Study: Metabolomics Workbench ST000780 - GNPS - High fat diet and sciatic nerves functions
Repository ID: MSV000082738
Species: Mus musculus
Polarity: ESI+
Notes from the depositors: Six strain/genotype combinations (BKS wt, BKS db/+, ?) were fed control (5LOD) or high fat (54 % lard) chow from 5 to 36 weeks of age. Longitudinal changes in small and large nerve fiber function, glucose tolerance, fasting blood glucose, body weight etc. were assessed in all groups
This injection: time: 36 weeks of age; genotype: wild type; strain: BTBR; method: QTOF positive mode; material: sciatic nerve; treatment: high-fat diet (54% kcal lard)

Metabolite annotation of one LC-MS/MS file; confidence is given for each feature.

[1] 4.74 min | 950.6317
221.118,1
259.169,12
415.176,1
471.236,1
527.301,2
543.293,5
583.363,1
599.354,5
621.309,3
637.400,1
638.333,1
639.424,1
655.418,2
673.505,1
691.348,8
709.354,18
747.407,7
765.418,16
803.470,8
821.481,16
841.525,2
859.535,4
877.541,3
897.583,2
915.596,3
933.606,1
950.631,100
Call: Not annotated.

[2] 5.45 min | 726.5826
59.064,2
73.079,1
119.092,3
184.071,3
252.268,2 <C17H34N+>
264.270,18 <C18H34N+>
300.284,2
306.284,2
308.294,9 <C20H38NO+>
337.276,2 <C21H37O3+>
339.283,6
534.524,2 <C35H68NO2+>
537.489,7 <C34H65O4+>
537.513,2
541.473,3
543.492,5
546.520,10
546.542,2
548.543,7 <C36H70NO2+>
564.526,5 <C40H68O+•>
585.516,4
611.474,2 <C35H65NO7+•>
611.490,1 <C36H67O7+>
628.556,2
709.431,1
709.454,10
709.528,3
726.588,100 <C42H80NO8+ precursor>
Call: [M+H]+ of HexCer 18:1;O2/18:1, C42H79NO8 (rule-based lipid annotation).

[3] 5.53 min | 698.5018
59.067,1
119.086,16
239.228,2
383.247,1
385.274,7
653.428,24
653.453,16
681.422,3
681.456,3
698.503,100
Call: No annotation.
